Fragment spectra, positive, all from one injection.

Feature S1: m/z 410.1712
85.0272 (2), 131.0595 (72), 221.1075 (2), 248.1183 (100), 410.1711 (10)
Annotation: Formula only (level 4): C22H23N3O5, [M+H]+. RT = 9.1 min.
Annotated peaks: 131.0595 C8H7N2+; 410.1711 precursor

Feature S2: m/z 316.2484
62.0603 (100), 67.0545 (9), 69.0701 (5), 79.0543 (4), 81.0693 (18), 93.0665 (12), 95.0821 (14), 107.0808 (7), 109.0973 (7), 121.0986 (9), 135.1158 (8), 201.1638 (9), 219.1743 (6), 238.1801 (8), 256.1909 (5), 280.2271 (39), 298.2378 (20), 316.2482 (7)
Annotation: Ion formula C17H34NO4+; adduct and structure open. RT = 11.0 min.
Annotated peaks: 62.0603 C2H8NO+; 67.0545 C5H7+; 69.0701 C5H9+; 79.0543 C6H7+; 81.0693 C6H9+; 135.1158 C10H15+; 201.1638 C15H21+; 219.1743 C15H23O+; 238.1801 C14H24NO2+; 316.2482 precursor

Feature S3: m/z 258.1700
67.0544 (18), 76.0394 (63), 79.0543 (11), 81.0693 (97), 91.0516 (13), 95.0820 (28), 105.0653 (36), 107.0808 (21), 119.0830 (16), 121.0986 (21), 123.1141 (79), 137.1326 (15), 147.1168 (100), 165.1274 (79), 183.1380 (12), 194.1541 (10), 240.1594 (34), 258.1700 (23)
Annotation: Ion formula C13H24NO4+; adduct and structure open. Likely class: Carboxylic acids and derivatives. RT = 10.2 min.
Annotated peaks: 67.0544 C5H7+; 76.0394 C2H6NO2+; 79.0543 C6H7+; 81.0693 C6H9+; 137.1326 C10H17+; 147.1168 C11H15+; 165.1274 C11H17O+; 183.1380 C11H19O2+; 194.1541 C12H20NO+; 240.1594 C13H22NO3+; 258.1700 precursor

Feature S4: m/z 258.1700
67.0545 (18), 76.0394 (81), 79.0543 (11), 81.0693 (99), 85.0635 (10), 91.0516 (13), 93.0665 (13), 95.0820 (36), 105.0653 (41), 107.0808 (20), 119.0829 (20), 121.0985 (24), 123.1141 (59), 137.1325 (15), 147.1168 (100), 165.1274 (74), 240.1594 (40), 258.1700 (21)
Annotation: Ion formula C13H24NO4+; adduct and structure open. Likely class: Carboxylic acids and derivatives. RT = 10.1 min.
Annotated peaks: 67.0545 C5H7+; 76.0394 C2H6NO2+; 79.0543 C6H7+; 81.0693 C6H9+; 85.0635 C5H9O+; 137.1325 C10H17+; 147.1168 C11H15+; 165.1274 C11H17O+; 240.1594 C13H22NO3+; 258.1700 precursor

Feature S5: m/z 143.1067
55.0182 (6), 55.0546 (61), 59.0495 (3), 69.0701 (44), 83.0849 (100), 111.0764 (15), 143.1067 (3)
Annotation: Ion formula C8H15O2+; adduct and structure open. RT = 10.5 min.
Annotated peaks: 55.0182 C3H3O+; 55.0546 C4H7+; 69.0701 C5H9+; 83.0849 C6H11+; 143.1067 precursor

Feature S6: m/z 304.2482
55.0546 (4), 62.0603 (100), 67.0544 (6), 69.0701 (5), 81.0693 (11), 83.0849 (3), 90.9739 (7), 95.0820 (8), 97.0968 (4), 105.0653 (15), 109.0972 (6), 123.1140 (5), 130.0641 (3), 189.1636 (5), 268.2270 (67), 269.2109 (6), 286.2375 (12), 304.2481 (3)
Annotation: C16H34NO4+; most likely C16H33NO4 as [M+H]+. No structure assigned. RT = 10.8 min.
Annotated peaks: 55.0546 C4H7+; 62.0603 C2H8NO+; 67.0544 C5H7+; 69.0701 C5H9+; 81.0693 C6H9+; 189.1636 C14H21+; 268.2270 C16H30NO2+; 269.2109 C16H29O3+; 286.2375 C16H32NO3+; 304.2481 precursor

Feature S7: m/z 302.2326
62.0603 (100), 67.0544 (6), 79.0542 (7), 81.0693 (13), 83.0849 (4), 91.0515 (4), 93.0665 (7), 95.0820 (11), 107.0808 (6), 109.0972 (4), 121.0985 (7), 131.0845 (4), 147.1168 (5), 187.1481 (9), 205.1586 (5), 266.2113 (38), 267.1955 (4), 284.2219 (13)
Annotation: C16H32NO4+; most likely C16H31NO4 as [M+H]+. No structure assigned. RT = 10.4 min.
Annotated peaks: 62.0603 C2H8NO+; 67.0544 C5H7+; 79.0542 C6H7+; 81.0693 C6H9+; 83.0849 C6H11+; 131.0845 C10H11+; 147.1168 C11H15+; 187.1481 C14H19+; 205.1586 C14H21O+; 266.2113 C16H28NO2+; 284.2219 C16H30NO3+

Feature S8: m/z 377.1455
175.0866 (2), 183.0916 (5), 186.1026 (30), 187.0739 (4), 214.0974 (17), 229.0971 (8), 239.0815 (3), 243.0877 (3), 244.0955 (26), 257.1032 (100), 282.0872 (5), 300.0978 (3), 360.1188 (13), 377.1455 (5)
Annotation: Riboflavin, Cc1cc2nc3c(=O)[nH]c(=O)nc-3n(CC(O)C(O)C(O)CO)c2cc1C or a close isomer (C17H20N4O6, [M+H]+). RT = 9.8 min.
Candidates for C17H20N4O6 [M+H]+, with the chance of each: Riboflavin, Cc1cc2nc3c(=O)[nH]c(=O)nc-3n(CC(O)C(O)C(O)CO)c2cc1C (41%); other (59%)
Annotated peaks: 183.0916 C12H11N2+; 186.1026 C11H12N3+; 214.0974 C12H12N3O+; 229.0971 C13H13N2O2+; 244.0955 C14H14NO3+; 257.1032 C13H13N4O2+; 282.0872 C15H12N3O3+; 377.1455 precursor

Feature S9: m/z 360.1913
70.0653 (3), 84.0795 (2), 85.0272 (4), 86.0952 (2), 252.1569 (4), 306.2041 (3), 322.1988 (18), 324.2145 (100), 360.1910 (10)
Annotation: No annotation. RT = 10.8 min

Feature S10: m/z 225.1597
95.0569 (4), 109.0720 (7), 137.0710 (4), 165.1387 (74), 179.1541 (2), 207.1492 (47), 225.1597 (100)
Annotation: C12H21N2O2+; most likely C12H20N2O2 as [M+H]+. No structure assigned. RT = 9.0 min.
Annotated peaks: 137.0710 C7H9N2O+; 165.1387 C10H17N2+; 207.1492 C12H19N2O+; 225.1597 precursor

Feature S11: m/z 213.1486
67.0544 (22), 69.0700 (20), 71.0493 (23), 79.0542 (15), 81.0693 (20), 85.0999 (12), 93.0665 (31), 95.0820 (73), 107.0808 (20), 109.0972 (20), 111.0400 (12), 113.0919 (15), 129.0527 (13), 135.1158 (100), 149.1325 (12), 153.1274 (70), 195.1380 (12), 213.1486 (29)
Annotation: Ion formula C12H21O3+; adduct and structure open. RT = 10.5 min.
Annotated peaks: 67.0544 C5H7+; 69.0700 C5H9+; 71.0493 C4H7O+; 79.0542 C6H7+; 81.0693 C6H9+; 85.0999 C6H13+; 135.1158 C10H15+; 149.1325 C11H17+; 153.1274 C10H17O+; 195.1380 C12H19O2+; 213.1486 precursor

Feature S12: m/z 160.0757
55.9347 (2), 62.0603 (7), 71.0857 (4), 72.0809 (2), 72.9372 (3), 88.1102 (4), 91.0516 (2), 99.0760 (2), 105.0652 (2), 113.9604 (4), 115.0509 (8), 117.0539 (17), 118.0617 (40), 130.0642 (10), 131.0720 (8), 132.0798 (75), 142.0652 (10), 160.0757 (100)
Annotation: Ion formula C10H10NO+; adduct and structure open. Another ion of the same compound would help confirm this. RT = 9.2 min.
Annotated peaks: 130.0642 C9H8N+; 131.0720 C9H9N+•; 132.0798 C9H10N+; 142.0652 C10H8N+; 160.0757 precursor

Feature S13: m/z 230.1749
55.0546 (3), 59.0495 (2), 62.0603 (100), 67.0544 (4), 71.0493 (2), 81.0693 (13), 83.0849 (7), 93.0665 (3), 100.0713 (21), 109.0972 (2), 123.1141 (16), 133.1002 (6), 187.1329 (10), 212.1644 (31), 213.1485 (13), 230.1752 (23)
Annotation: C12H24NO3+; most likely C12H23NO3 as [M+H]+. No structure assigned. RT = 9.7 min.
Annotated peaks: 62.0603 C2H8NO+; 81.0693 C6H9+; 83.0849 C6H11+; 133.1002 C10H13+; 187.1329 C10H19O3+; 212.1644 C12H22NO2+; 213.1485 C12H21O3+; 230.1752 precursor

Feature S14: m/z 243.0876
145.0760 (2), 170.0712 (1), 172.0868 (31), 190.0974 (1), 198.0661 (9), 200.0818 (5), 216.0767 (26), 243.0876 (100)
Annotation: [M+H]+, C12H10N4O2, Cc1cc2nc3nc(O)nc(O)c3nc2cc1C, lumichrome [level 2]. RT = 10.2 min.
Annotated peaks: 172.0868 C10H10N3+; 198.0661 C11H8N3O+; 200.0818 C11H10N3O+; 216.0767 C11H10N3O2+; 243.0876 precursor

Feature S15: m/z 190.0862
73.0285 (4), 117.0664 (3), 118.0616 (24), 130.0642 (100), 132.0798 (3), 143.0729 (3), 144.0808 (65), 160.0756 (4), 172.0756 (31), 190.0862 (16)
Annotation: C11H12NO2+; most likely C11H11NO2 as [M+H]+. No structure assigned. RT = 10.3 min.
Candidates for C11H11NO2 [M+H]+, with the chance of each: 2-hydroxy-3-(1H-indol-3-yl)propanal, O=CC(O)Cc1c[nH]c2ccccc12 (13%); 2-hydroxy-3-(1H-indol-2-yl)propanal, O=CC(O)Cc1cc2ccccc2[nH]1 (5%); other (82%)
Annotated peaks: 73.0285 C3H5O2+; 130.0642 C9H8N+; 144.0808 C10H10N+; 160.0756 C10H10NO+; 172.0756 C11H10NO+; 190.0862 precursor

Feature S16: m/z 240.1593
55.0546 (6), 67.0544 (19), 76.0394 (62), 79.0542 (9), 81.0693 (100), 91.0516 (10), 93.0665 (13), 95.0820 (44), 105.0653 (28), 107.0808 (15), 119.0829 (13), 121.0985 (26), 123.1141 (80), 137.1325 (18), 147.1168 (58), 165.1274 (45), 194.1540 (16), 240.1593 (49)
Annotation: Ion formula C13H22NO3+; adduct and structure open. Likely class: Carboxylic acids and derivatives. RT = 10.2 min.
Annotated peaks: 55.0546 C4H7+; 67.0544 C5H7+; 76.0394 C2H6NO2+; 79.0542 C6H7+; 81.0693 C6H9+; 137.1325 C10H17+; 147.1168 C11H15+; 165.1274 C11H17O+; 194.1540 C12H20NO+; 240.1593 precursor

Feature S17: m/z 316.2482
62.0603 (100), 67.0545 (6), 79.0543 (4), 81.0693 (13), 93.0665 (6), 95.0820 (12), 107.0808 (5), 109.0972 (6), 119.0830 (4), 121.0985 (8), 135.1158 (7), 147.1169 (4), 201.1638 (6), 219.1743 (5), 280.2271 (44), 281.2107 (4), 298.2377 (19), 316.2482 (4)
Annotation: Ion formula C17H34NO4+; adduct and structure open. RT = 10.9 min.
Annotated peaks: 62.0603 C2H8NO+; 67.0545 C5H7+; 79.0543 C6H7+; 81.0693 C6H9+; 135.1158 C10H15+; 147.1169 C11H15+; 201.1638 C15H21+; 219.1743 C15H23O+; 281.2107 C17H29O3+; 316.2482 precursor

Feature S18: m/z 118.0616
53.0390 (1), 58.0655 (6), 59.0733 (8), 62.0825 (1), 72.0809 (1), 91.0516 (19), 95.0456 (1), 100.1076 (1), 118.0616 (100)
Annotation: Unassigned. RT = 9.2 min

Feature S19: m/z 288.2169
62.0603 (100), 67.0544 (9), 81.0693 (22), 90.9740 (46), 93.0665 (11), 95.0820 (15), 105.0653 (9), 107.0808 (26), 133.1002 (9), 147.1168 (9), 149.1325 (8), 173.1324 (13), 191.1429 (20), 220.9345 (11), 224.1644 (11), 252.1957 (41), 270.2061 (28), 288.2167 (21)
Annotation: Ion formula C15H30NO4+; adduct and structure open. RT = 9.9 min.
Annotated peaks: 62.0603 C2H8NO+; 67.0544 C5H7+; 81.0693 C6H9+; 133.1002 C10H13+; 147.1168 C11H15+; 149.1325 C11H17+; 173.1324 C13H17+; 191.1429 C13H19O+; 224.1644 C13H22NO2+; 252.1957 C15H26NO2+; 270.2061 C15H28NO3+; 288.2167 precursor

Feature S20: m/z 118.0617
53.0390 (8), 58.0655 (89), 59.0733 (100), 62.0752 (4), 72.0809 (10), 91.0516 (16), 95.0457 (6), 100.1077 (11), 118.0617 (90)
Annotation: Unknown. RT = 11.0 min

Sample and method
Source: Caenorhabditis elegans
Acquired on: Q Exactive HF
Study design: Comparative metabolomics of C. elegans mutants lacking lysosome-related organelles (glo-1) or carboxylesterases (cest genes) against wild type, to find which modular ascarosides and glucosides depend on them. Worm body (endo) and spent medium (exo) extracts were analysed.
Genotype: cest-33 mutant
Material: spent medium (exo-metabolome)
Method: positive ion mode
Study: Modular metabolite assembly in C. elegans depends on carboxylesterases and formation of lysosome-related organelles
